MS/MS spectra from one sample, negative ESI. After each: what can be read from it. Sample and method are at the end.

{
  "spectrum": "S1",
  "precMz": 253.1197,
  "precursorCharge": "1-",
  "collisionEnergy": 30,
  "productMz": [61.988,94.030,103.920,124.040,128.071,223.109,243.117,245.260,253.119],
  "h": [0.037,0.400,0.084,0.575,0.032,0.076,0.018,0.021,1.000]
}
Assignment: Likely formula C12H18N2O4 ([M-H]-, ion C12H17N2O4-). Elutes at 4.0 min.
Candidates for C12H18N2O4 [M-H]-, with the chance of each: pyrraline, NC(CCCCn1c(C=O)ccc1CO)C(=O)O, p=23%; Pyridosine, Cc1cc(=O)c(O)cn1CCCCC(N)C(=O)O, p=6%; NC(CCCC[n+]1cc([O-])cc(CO)c1)C(=O)O, p=3%; CCCCC(Nn1c(C=O)ccc1CO)C(=O)O, p=3%; something else, p=65%

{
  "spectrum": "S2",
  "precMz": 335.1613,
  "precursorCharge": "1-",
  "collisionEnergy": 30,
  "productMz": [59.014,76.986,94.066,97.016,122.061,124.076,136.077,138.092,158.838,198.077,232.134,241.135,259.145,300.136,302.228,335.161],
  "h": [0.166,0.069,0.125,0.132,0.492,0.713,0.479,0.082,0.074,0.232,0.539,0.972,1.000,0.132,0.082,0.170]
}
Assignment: Ion C17H23N2O5-; neutral C17H24N2O5, RDBE 7; structure open. Elutes at 6.3 min.

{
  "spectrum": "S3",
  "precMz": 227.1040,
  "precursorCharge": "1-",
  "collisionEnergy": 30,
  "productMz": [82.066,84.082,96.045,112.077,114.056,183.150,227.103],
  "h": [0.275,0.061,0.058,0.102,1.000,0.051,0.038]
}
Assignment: Likely formula C10H16N2O4 ([M-H]-, ion C10H15N2O4-). Class: Carboxylic acids and derivatives. Elutes at 4.5 min.

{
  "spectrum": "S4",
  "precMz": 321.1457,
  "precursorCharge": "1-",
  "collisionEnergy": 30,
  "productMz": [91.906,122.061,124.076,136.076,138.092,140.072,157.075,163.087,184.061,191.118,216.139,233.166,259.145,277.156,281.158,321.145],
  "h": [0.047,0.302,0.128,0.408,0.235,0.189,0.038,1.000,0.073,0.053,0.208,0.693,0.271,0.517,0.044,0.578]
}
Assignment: Likely formula C16H22N2O5 ([M-H]-, ion C16H21N2O5-). Elutes at 6.3 min.

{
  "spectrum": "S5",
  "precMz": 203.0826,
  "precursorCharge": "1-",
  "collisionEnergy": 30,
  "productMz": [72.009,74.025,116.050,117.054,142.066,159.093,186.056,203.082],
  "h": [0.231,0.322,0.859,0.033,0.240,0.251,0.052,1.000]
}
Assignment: [M-H]-, C11H12N2O2, NC(Cc1c[nH]c2ccccc12)C(=O)O, Tryptophan [level 2]. Belongs to Organoheterocyclic compounds / Indoles and derivatives. Elutes at 4.5 min.

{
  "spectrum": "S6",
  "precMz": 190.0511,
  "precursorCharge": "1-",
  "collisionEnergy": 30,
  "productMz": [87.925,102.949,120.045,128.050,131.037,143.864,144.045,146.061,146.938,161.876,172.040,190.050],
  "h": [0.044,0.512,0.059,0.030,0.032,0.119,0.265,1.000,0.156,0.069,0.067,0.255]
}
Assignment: Ion formula C10H8NO3-; adduct and structure open. Class: Indoles and derivatives. Elutes at 6.4 min.

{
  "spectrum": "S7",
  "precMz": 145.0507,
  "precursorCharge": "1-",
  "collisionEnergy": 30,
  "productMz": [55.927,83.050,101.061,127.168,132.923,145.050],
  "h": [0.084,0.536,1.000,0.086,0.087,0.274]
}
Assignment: Ion formula C6H9O4-; adduct and structure open. Elutes at 4.2 min.

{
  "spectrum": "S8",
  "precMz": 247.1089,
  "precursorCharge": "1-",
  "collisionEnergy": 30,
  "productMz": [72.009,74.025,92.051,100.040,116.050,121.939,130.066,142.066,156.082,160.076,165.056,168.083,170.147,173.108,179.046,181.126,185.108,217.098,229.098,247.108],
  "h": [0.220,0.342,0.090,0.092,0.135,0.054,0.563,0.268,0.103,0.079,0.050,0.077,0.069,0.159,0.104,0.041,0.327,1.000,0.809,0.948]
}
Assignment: Likely formula C13H16N2O3 ([M-H]-, ion C13H15N2O3-). Elutes at 4.8 min.
Candidates for C13H16N2O3 [M-H]-, with the chance of each: 2-amino-3-[2-(2-hydroxyethyl)-1H-indol-3-yl]propanoic acid, NC(Cc1c(CCO)[nH]c2ccccc12)C(=O)O, p=34%; NC(CC12OCCC1Nc1ccccc12)C(=O)O, p=9%; NC(CC12CCOC1Nc1ccccc12)C(=O)O, p=6%; NC(CC12COCC1Nc1ccccc12)C(=O)O, p=4%; something else, p=47%

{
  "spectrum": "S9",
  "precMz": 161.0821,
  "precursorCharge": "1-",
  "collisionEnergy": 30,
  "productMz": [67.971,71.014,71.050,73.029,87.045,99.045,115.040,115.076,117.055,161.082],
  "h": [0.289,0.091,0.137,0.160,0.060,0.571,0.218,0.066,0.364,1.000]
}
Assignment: Ion formula C7H13O4-; adduct and structure open. Elutes at 5.3 min.

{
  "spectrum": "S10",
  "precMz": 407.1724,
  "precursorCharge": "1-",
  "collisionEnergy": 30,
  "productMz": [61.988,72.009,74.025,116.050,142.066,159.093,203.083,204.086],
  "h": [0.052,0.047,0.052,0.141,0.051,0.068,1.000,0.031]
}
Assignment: Ion formula C22H23N4O4-; adduct and structure open. Class: Carboxylic acids and derivatives. Elutes at 4.3 min.

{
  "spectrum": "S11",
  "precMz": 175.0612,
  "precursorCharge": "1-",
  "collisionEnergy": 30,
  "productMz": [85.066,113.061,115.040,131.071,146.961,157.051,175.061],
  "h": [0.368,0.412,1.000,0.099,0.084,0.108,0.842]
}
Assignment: Putatively 2-Isopropylmalic acid (C7H12O5, [M-H]-): CC(C)C(O)(CC(=O)O)C(=O)O. Class: Lipids and lipid-like molecules > Fatty Acyls. Elutes at 5.1 min.

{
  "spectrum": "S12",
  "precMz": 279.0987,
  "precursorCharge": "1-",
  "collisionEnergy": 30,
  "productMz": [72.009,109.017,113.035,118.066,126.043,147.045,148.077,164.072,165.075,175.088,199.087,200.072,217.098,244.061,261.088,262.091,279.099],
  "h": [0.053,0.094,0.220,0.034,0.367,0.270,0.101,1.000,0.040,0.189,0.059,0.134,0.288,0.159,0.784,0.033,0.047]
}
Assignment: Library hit: Asp-Phe; C13H16N2O5; [M-H]-; NC(CC(=O)O)C(O)=NC(Cc1ccccc1)C(=O)O. Compound class: Carboxylic acids and derivatives. Elutes at 4.7 min.

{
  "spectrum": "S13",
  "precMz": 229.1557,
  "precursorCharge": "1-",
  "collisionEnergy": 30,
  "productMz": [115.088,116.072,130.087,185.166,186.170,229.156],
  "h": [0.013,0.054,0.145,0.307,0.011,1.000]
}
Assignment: Likely formula C11H22N2O3 ([M-H]-, ion C11H21N2O3-). Class: Carboxylic acids and derivatives. Elutes at 4.4 min.
Candidates for C11H22N2O3 [M-H]-, with the chance of each: Valylleucine, CC(C)CC(NC(=O)C(N)C(C)C)C(=O)O, p=24%; ValylIsoleucine, CCC(C)C(NC(=O)C(N)C(C)C)C(=O)O, p=15%; Leucylvaline, CC(C)CC(N)C(=O)NC(C(=O)O)C(C)C, p=3%; something else, p=58%

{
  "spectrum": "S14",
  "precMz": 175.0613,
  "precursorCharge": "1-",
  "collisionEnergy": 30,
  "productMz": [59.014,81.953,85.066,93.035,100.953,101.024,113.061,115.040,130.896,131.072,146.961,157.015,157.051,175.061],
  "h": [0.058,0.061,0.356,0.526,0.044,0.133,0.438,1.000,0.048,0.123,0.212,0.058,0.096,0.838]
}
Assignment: [M-H]- of C7H12O5. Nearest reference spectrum 2-Isopropylmalic acid, CC(C)C(O)(CC(=O)O)C(=O)O; the fit is partial, so an isomer is as likely. Class: Fatty Acyls. Elutes at 4.5 min.

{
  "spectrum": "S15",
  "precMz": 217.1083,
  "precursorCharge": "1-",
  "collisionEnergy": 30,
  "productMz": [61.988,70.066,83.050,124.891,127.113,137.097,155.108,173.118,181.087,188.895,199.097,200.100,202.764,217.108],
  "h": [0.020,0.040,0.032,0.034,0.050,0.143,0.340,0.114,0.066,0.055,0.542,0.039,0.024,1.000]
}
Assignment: Ion formula C10H17O5-; adduct and structure open. Elutes at 6.1 min.

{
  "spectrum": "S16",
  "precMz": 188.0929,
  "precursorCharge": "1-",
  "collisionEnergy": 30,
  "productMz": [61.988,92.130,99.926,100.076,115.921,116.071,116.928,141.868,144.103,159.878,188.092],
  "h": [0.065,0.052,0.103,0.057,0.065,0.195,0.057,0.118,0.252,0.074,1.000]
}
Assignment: Ion formula C8H14NO4-; adduct and structure open. Class: Carboxylic acids and derivatives. Elutes at 5.4 min.

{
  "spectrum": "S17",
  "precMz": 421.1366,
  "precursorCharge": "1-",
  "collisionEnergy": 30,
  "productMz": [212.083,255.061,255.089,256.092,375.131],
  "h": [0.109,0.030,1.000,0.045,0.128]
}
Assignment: Ion formula C18H21N4O8-; adduct and structure open. Class: Pteridines and derivatives. Elutes at 5.8 min.

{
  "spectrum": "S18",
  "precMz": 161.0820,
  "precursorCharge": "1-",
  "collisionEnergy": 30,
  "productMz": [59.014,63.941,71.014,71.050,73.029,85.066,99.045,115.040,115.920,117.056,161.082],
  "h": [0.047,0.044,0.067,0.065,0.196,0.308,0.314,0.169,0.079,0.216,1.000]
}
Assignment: Ion formula C7H13O4-; adduct and structure open. Elutes at 4.3 min.

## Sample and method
Mass spectrometer: Thermo Scientific Q Exactive Plus
